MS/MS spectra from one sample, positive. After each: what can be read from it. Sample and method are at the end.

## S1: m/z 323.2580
69.070:31 <C5H9+>
81.070:40 <C6H9+>
95.086:43 <C7H11+>
97.101:31 <C7H13+>
107.086:20 <C8H11+>
121.101:27 <C9H13+>
123.117:100 <C9H15+>
135.117:20 <C10H15+>
139.112:38 <C9H15O+>
157.123:22 <C9H17O2+>
Assignment: The ion is C20H35O3+. Observed at 4.5 min.

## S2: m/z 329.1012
199.075:23 <C13H11O2+>
209.060:36 <C14H9O2+>
209.095:20
223.074:22 <C15H11O2+>
237.091:100 <C16H13O2+ loss of C2H4O4>
239.106:39 <C16H15O2+ loss of C2H2O4>
265.086:25 <C17H13O3+ loss of CH2O2 + H2O>
269.081:41 <C16H13O4+ loss of C2H4O2>
283.096:80 <C17H15O4+ loss of CH2O2>
311.090:45 <C18H15O5+ loss of H2O>
Assignment: C18H17O6+; most likely C18H16O6 as [M+H]+. No structure assigned. Observed at 3.3 min.

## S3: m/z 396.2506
81.070:4 <C6H9+>
84.081:10 <C5H10N+>
95.085:5 <C7H11+>
224.237:100 <C15H30N+>
225.241:7
242.248:43 <C15H32NO+>
322.214:6 <C15H33NO4P+ loss of C3H6O2>
339.385:3
378.240:12 <C18H37NO5P+ loss of H2O>
396.249:16 <C18H39NO6P+ precursor>
Assignment: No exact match. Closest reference: LPE O-16:1 ([M+H]+ 438.2979), shifted by -42.0470 (-C3H6). That gives C18H38NO6P ([M+H]+). Most simply C3H6 fewer (shorter chain), position undetermined. The scaffold is a hypothesis. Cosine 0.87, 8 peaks. Observed at 5.4 min.

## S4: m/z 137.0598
55.018:36 <C3H3O+ loss of C5H6O>
55.935:32
67.055:13 <C5H7+ loss of C3H2O2>
79.054:25 <C6H7+ loss of C2H2O2>
81.070:100 <C6H9+ loss of C2O2>
95.086:34
109.065:17 <C7H9O+ loss of CO>
109.101:10
128.951:37
137.060:80 <C8H9O2+ precursor>
Assignment: The ion is C8H9O2+. Observed at 5.8 min.

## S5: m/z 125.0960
55.018:16 <C3H3O+ loss of C5H10>
55.055:92 <C4H7+ loss of C4H6O>
67.055:17 <C5H7+ loss of C3H6O>
69.070:24 <C5H9+ loss of C3H4O>
79.054:27 <C6H7+ loss of C2H6O>
81.070:45 <C6H9+ loss of C2H4O>
84.960:12
97.101:45 <C7H13+ loss of CO>
107.086:20 <C8H11+ loss of H2O>
125.096:100 <C8H13O+ precursor>
Assignment: The ion is C8H13O+. Observed at 3.2 min.

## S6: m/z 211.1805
69.070:5 <C5H9+>
83.086:4 <C6H11+>
86.097:100 <C5H12N+>
112.076:45 <C6H10NO+ loss of C6H13N>
129.102:10 <C6H13N2O+ loss of C6H10>
211.181:73 <C12H23N2O+ precursor>
Assignment: The ion is C12H23N2O+. Observed at 4.4 min.

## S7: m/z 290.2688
56.050:7 <C3H6N+>
57.070:3 <C4H9+>
58.066:5 <C3H8N+>
74.060:9 <C3H8NO+>
88.076:10 <C4H10NO+>
118.086:4 <C5H12NO2+>
122.081:9 <C4H12NO3+>
242.248:43 <C15H32NO+ loss of CH4O2>
243.251:3
290.269:100 <C16H36NO3+ precursor>
Assignment: The ion is C16H36NO3+. Likely class: Organonitrogen compounds. Observed at 5.1 min.

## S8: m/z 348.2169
55.055:9 <C4H7+>
83.049:4 <C5H7O+>
101.060:12 <C5H9O2+>
118.065:2 <C8H8N+>
202.158:2 <C14H20N+>
230.154:36 <C15H20NO+>
231.157:2
248.164:10 <C15H22NO2+>
295.097:5
348.217:100 <C20H30NO4+ precursor>
Assignment: Best ion formula, uncertain: C20H30NO4+. Observed at 3.5 min.

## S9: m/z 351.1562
84.081:18 <C5H10N+>
128.107:6 <C7H14NO+>
184.170:100 <C11H22NO+>
185.174:5
194.009:14 <C9H8NS2+>
251.067:4
333.203:3
351.156:25 <C18H27N2OS2+ precursor>
Assignment: C18H27N2OS2+; most likely C18H26N2OS2 as [M+H]+. No structure assigned. Likely class: Benzothiazoles. Observed at 3.9 min.
Structure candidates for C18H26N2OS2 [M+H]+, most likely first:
  CC1(C)CC(O)CC(C)(C)N1CCSc1nc2ccccc2s1 (in silico), p=0.21
  none of these, p=0.79

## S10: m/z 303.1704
55.055:13 <C4H7+>
83.086:32 <C6H11+>
108.081:32 <C7H10N+>
126.091:49 <C7H12NO+>
136.076:27 <C8H10NO+>
150.091:100 <C9H12NO+>
178.086:58 <C10H12NO2+>
257.129:20 <C15H17N2O2+ loss of C2H6O>
275.176:24 <C16H23N2O2+ loss of CO>
285.121:10
Assignment: The ion is C17H23N2O3+. Observed at 3.7 min.

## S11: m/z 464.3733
58.066:100 <C3H8N+>
67.055:3
81.070:19 <C6H9+>
84.081:8 <C5H10N+>
95.086:3
123.117:30 <C9H15+>
133.064:3
140.143:29 <C9H18N+>
342.262:4
464.373:55 <C28H50NO4+ precursor>
Assignment: The ion is C28H50NO4+. Observed at 3.8 min.

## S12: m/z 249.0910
175.111:2
203.086:4 <C16H11+ loss of CH2O2>
203.143:1
219.081:2 <C16H11O+ loss of CH2O>
221.096:29 <C16H13O+ loss of CO>
222.099:2
231.080:32 <C17H11O+ loss of H2O>
232.085:2
235.076:3 <C16H11O2+ loss of CH2>
249.091:100 <C17H13O2+ precursor>
Assignment: The ion is C17H13O2+. Observed at 3.3 min.

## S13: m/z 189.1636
81.070:8 <C6H9+>
91.054:7 <C7H7+ loss of C7H14>
95.086:11 <C7H11+ loss of C7H10>
105.070:22 <C8H9+ loss of C6H12>
107.085:8 <C8H11+ loss of C6H10>
119.086:27 <C9H11+ loss of C5H10>
133.101:34 <C10H13+ loss of C4H8>
147.117:22 <C11H15+ loss of C3H6>
178.935:11
189.164:100 <C14H21+ precursor>
Assignment: The ion is C14H21+. Observed at 5.7 min.

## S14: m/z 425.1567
76.086:6
78.901:6
90.977:9
107.085:9 <C8H11+>
123.041:13 <C5H8NaO2+>
425.158:100 <C22H26NaO7+ precursor>
Assignment: The ion is C22H26NaO7+. Observed at 4.8 min.

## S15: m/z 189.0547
105.070:6 <C8H9+ loss of C3O3>
119.049:6 <C8H7O+ loss of C3H2O2>
133.064:6 <C9H9O+ loss of C2O2>
133.102:7
145.102:7
147.044:35 <C9H7O2+ loss of C2H2O>
161.060:32 <C10H9O2+ loss of CO>
161.097:6
162.055:11
189.054:100 <C11H9O3+ precursor>
Assignment: The ion is C11H9O3+. Observed at 3.3 min.

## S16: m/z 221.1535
90.977:14
93.070:10 <C7H9+>
119.086:9 <C9H11+>
133.101:11 <C10H13+ loss of C4H8O2>
161.060:14
161.132:36 <C12H17+ loss of C2H4O2>
175.028:7
175.112:7 <C12H15O+ loss of C2H6O>
203.142:8 <C14H19O+ loss of H2O>
221.154:100 <C14H21O2+ precursor>
Assignment: The ion is C14H21O2+. Observed at 5.4 min.

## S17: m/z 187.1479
81.070:7 <C6H9+>
93.070:6 <C7H9+ loss of C7H10>
95.086:4 <C7H11+ loss of C7H8>
105.070:8 <C8H9+ loss of C6H10>
107.086:5 <C8H11+ loss of C6H8>
119.085:7 <C9H11+ loss of C5H8>
131.086:30 <C10H11+ loss of C4H8>
145.101:38 <C11H13+ loss of C3H6>
159.117:12 <C12H15+ loss of C2H4>
187.148:100 <C14H19+ precursor>
Assignment: The ion is C14H19+. Observed at 5.1 min.

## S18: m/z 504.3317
55.055:3 <C4H7+>
83.049:1 <C5H7O+>
101.060:4 <C5H9O2+>
275.123:1
340.264:1 <C23H34NO+>
368.259:8 <C24H34NO2+>
386.269:13 <C24H36NO3+>
387.274:2
404.280:6 <C24H38NO4+>
504.332:100 <C29H46NO6+ precursor>
Assignment: Best ion formula, uncertain: C29H46NO6+. Observed at 4.5 min.

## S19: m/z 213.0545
67.055:1
84.960:2
88.076:1
115.054:1 <C9H7+ loss of C4H2O3>
141.070:16 <C11H9+ loss of C2O3>
142.074:1
169.065:16 <C12H9O+ loss of CO2>
213.055:100 <C13H9O3+ precursor>
Assignment: The ion is C13H9O3+. Likely class: Coumarins and derivatives. Observed at 4.3 min.

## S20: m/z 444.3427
70.065:32 <C4H8N+>
115.087:100 <C5H11N2O+>
116.070:35 <C5H10NO2+>
127.086:8 <C6H11N2O+>
133.097:25 <C5H13N2O2+>
161.146:5
172.108:10 <C7H14N3O2+>
177.836:5
266.249:7
444.342:15 <C23H46N3O5+ precursor>
Assignment: C23H46N3O5+; most likely C23H45N3O5 as [M+H]+. No structure assigned. Likely class: Carboxylic acids and derivatives. Observed at 5.4 min.
Structure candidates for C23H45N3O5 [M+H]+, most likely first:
  CCCCCCCCCCCCCC(O)CC(=O)NCC(=O)NC(CCCN)C(=O)O (in silico), p=0.21
  none of these, p=0.79

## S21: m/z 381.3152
143.086:32 <C11H11+>
145.101:42 <C11H13+>
169.101:100 <C13H13+>
170.105:15
183.117:19 <C14H15+>
197.132:16 <C15H17+>
225.164:26 <C17H21+>
251.179:71 <C19H23+>
363.306:16 <C27H39+ loss of H2O>
381.315:55 <C27H41O+ precursor>
Assignment: The ion is C27H41O+. Observed at 5.6 min.

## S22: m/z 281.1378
57.034:14 <C3H5O+>
61.029:13 <C2H5O2+>
69.034:43 <C4H5O+>
83.050:14 <C5H7O+>
85.029:12 <C4H5O2+>
91.039:9 <C3H7O3+>
107.086:54 <C8H11+>
119.086:11 <C9H11+>
129.055:11 <C6H9O3+>
135.080:100 <C9H11O+>
Assignment: The ion is C15H21O5+. Observed at 5.5 min.
Structure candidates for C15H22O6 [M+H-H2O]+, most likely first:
  Cc1ccc(C2OC(CO)C(O)C(C(O)CO)O2)cc1C, p=0.27
  Cc1ccc(C2OCC(O)C(C(O)C(O)CO)O2)cc1C, p=0.09
  Cc1ccc(C2OCC(O)C(C(O)C(O)CO)O2)c(C)c1, p=0.07
  none of these, p=0.57

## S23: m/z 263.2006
81.070:23 <C6H9+>
93.070:19 <C7H9+>
95.085:18 <C7H11+>
107.086:25 <C8H11+>
147.117:24 <C11H15+>
149.132:17 <C11H17+>
151.112:24 <C10H15O+>
227.179:15 <C17H23+ loss of 2 H2O>
245.190:58 <C17H25O+ loss of H2O>
263.200:100 <C17H27O2+ precursor>
Assignment: The ion is C17H27O2+. Observed at 4.6 min.

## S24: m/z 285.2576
57.070:100 <C4H9+>
67.055:34 <C5H7+>
71.086:65 <C5H11+>
81.070:57 <C6H9+>
85.101:36 <C6H13+>
95.086:77 <C7H11+>
109.101:48 <C8H13+>
123.117:44 <C9H15+>
135.116:37 <C10H15+>
175.148:29 <C13H19+>
Assignment: Best ion formula, uncertain: C21H33+. Observed at 5.8 min.
Structure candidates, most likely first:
  pregnanediol, CC(O)C1CCC2C3CCC4CC(O)CCC4(C)C3CCC12C as [M+H-2H2O]+, p=0.16
  C=C1CCC2C3CC=C4CC(C)CCC4(C)C3CCC12C as [M+H]+, p=0.06
  5alpha-pregnene-3beta-ol, C=CC1CCC2C3CCC4CC(O)CCC4(C)C3CCC12C as [M+H-H2O]+, p=0.05
  none of these, p=0.73

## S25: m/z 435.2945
57.070:20 <C4H9+>
89.060:100 <C4H9O2+>
101.096:17 <C6H13O+>
107.070:20 <C4H11O3+>
111.044:20 <C6H7O2+>
145.122:37 <C8H17O2+>
155.070:83 <C8H11O3+>
163.133:52 <C8H19O3+>
173.081:15 <C8H13O4+>
217.107:17 <C10H17O5+>
Assignment: Bis[2-(2-butoxyethoxy)ethyl] hexandioate, C22H42O8, [M+H]+, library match (level 2). SMILES C(COCCOCCCC)OC(=O)CCCCC(=O)OCCOCCOCCCC. Observed at 6.3 min.

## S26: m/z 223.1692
67.055:27 <C5H7+>
81.070:92 <C6H9+>
93.070:28 <C7H9+>
95.086:100 <C7H11+>
107.085:35 <C8H11+>
109.101:72 <C8H13+>
121.101:21 <C9H13+>
163.148:26 <C12H19+ loss of C2H4O2>
187.148:47 <C14H19+ loss of 2 H2O>
223.169:63 <C14H23O2+ precursor>
Assignment: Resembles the [M+H-H2O]+ spectrum of 5-hydroxyculmorin (CC1(C)C(O)CCC2(C)C3C(O)CC2(C)C(O)C31, m/z 237.1849); the precursor differs by -CH2. That gives C14H23O2+. The link is tentative. Observed at 5.1 min.

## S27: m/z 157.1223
55.055:14 <C4H7+>
56.965:23
69.070:100 <C5H9+ loss of C4H8O2>
110.071:10
111.117:22 <C8H15+ loss of CH2O2>
115.964:9
125.003:13
129.070:8
142.078:14
145.041:17
Assignment: C9H17O2+; most likely C9H16O2 as [M+H]+. No structure assigned. Observed at 3.6 min.

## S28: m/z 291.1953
81.070:19 <C6H9+>
93.070:13 <C7H9+>
109.065:17 <C7H9O+>
119.086:13 <C9H11+>
121.065:14 <C8H9O+>
135.081:27 <C9H11O+>
145.101:16 <C11H13+>
149.096:36 <C10H13O+>
273.185:32 <C18H25O2+ loss of H2O>
291.195:100 <C18H27O3+ precursor>
Assignment: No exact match. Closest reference: FA 18:4;O ([M+H]+ 293.2111), shifted by -2.0157 (-H2). That gives C18H26O3 ([M+H]+). Suggests two fewer hydrogens (one more ring or double bond). The scaffold is a hypothesis. Observed at 3.8 min.

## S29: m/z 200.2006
57.070:7 <C4H9+>
71.086:4 <C5H11+>
74.060:3 <C3H8NO+>
83.085:2 <C6H11+>
88.076:18 <C4H10NO+>
102.091:12 <C5H12NO+ loss of C7H14>
116.107:3 <C6H14NO+ loss of C6H12>
131.086:2
145.101:2
200.201:100 <C12H26NO+ precursor>
Assignment: C12H26NO+; most likely C12H25NO as [M+H]+. No structure assigned. Observed at 5.9 min.
Structure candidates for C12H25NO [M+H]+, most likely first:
  Dodecanamide, CCCCCCCCCCCC(N)=O, p=0.38
  N,N-Dimethyldecanamide, CCCCCCCCCC(=O)N(C)C, p=0.06
  none of these, p=0.56

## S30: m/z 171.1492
55.055:6 <C4H7+>
72.045:60 <C3H6NO+ loss of C6H13N>
83.086:17 <C6H11+ loss of C3H8N2O>
89.071:86 <C3H9N2O+ loss of C6H10>
148.977:3
171.149:100 <C9H19N2O+ precursor>
Assignment: C9H19N2O+; most likely C9H18N2O as [M+H]+. No structure assigned. Observed at 3.3 min.
Structure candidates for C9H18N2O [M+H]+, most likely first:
  3-Cyclohexyl-1,1-dimethylurea, CN(C)C(=O)NC1CCCCC1, p=0.28
  none of these, p=0.72

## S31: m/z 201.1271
79.054:8 <C6H7+>
141.067:7
145.065:29 <C10H9O+ loss of C4H8>
145.102:8 <C11H13+ loss of C3H4O>
159.117:9 <C12H15+ loss of C2H2O>
173.096:61 <C12H13O+ loss of C2H4>
201.127:100 <C14H17O+ precursor>
Assignment: The ion is C14H17O+. Observed at 5.1 min.

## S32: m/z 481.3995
58.066:100 <C3H8N+>
81.070:8 <C6H9+>
84.081:8 <C5H10N+ tetrahydropyridinium (piperidine type)>
123.117:14 <C9H15+>
140.143:54 <C9H18N+>
141.147:2
342.264:9 <C19H36NO4+>
481.400:65 <C28H53N2O4+ precursor>
Assignment: [M+H]+, C28H52N2O4, CC1(C)CC(OC(=O)CCCCCCCCC(=O)OC2CC(C)(C)NC(C)(C)C2)CC(C)(C)N1, Bis(2,2,6,6-tetramethyl-4-piperidyl)sebacate [level 2]. Class: Fatty Acyls. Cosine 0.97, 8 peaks. Observed at 3.8 min.

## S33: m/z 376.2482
54.010:1
87.044:7 <C4H7O2+>
157.916:1
247.009:2
272.201:20 <C18H26NO+>
273.206:2
290.211:18 <C18H28NO2+ loss of C4H6O2>
291.213:2
359.219:2
376.248:100 <C22H34NO4+ precursor>
Assignment: Best ion formula, uncertain: C22H34NO4+. Observed at 4.1 min.

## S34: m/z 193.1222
58.066:34
105.070:41 <C8H9+ loss of C4H8O2>
119.086:37 <C9H11+ loss of C3H6O2>
133.065:33 <C9H9O+ loss of C3H8O>
133.101:61 <C10H13+ loss of C2H4O2>
135.044:100 <C8H7O2+ loss of C4H10>
147.117:74 <C11H15+ loss of CH2O2>
157.101:47 <C12H13+ loss of 2 H2O>
175.111:65 <C12H15O+ loss of H2O>
193.122:99 <C12H17O2+ precursor>
Assignment: The ion is C12H17O2+. Observed at 4.0 min.

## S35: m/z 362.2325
83.049:4 <C5H7O+>
145.101:4 <C11H13+>
188.785:5
344.222:75 <C21H30NO3+ loss of H2O>
345.228:5
362.233:100 <C21H32NO4+ precursor>
Assignment: The ion is C21H32NO4+. Observed at 4.1 min.
Structure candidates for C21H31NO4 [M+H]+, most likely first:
  CC(=NO)C1CCC2C3=CC(=O)C4CC(O)C(O)CC4(C)C3CCC21C, p=0.12
  CC(=O)C1CCC2C3=CC(=NO)C4CC(O)C(O)CC4(C)C3CCC12C, p=0.04
  CN1C(=O)C=CC2(C)C3CCC4(C)C(O)C(CC(=O)O)CC4C3CCC12, p=0.03
  CJ-17, CC1CCC2C(C=CC(C)C2(C)C(O)=C2C(=O)C(C(C)O)N(C)C2=O)C1, p=0.03
  none of these, p=0.78

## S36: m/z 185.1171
55.055:38 <C4H7+>
69.070:100 <C5H9+>
79.054:33 <C6H7+>
81.070:50 <C6H9+>
93.070:65 <C7H9+ loss of C3H8O3>
95.086:35 <C7H11+ loss of C3H6O3>
97.065:30 <C6H9O+ loss of C4H8O2>
97.101:50 <C7H13+ loss of C3H4O3>
121.101:58 <C9H13+ loss of CH2O2 + H2O>
139.112:26 <C9H15O+ loss of CH2O2>
Assignment: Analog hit: 10-Methoxy-10-oxodecanoic acid | COC(=O)CCCCCCCCC(=O)O | [M+H-H2O]+ | delta -14.0157 | -CH2. Ion formula C10H17O3+. The link is tentative. Observed at 3.7 min.

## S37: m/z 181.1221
67.055:41 <C5H7+>
79.054:45 <C6H7+>
81.070:38 <C6H9+>
83.049:33
93.070:46 <C7H9+ loss of C4H8O2>
121.101:100 <C9H13+ loss of C2H4O2>
135.117:90 <C10H15+ loss of CH2O2>
145.101:38 <C11H13+ loss of 2 H2O>
163.112:60 <C11H15O+ loss of H2O>
181.122:46 <C11H17O2+ precursor>
Assignment: [M+H]+ of C11H16O2. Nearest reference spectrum Dihydroactinidiolide, CC1(C)CCCC2(C)OC(=O)C=C12; the fit is partial, so an isomer is as likely. Class: Organoheterocyclic compounds / Benzofurans. Observed at 4.1 min.

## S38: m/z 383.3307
81.070:30 <C6H9+>
95.085:26 <C7H11+>
109.101:19 <C8H13+>
119.086:18 <C9H11+>
133.101:19 <C10H13+>
145.101:22 <C11H13+>
147.117:24 <C11H15+>
159.117:19 <C12H15+>
241.195:17 <C18H25+>
383.330:100 <C27H43O+ precursor>
Assignment: The ion is C27H43O+. Likely class: Steroids and steroid derivatives. Observed at 5.2 min.

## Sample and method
Acquired on: Q Exactive
Study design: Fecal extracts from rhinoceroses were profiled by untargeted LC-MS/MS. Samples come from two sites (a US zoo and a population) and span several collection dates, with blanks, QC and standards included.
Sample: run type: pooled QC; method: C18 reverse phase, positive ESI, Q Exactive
Study: SD Zoo - Rhino fecal samples 2019
Keywords: Rhino, fecal
Accession: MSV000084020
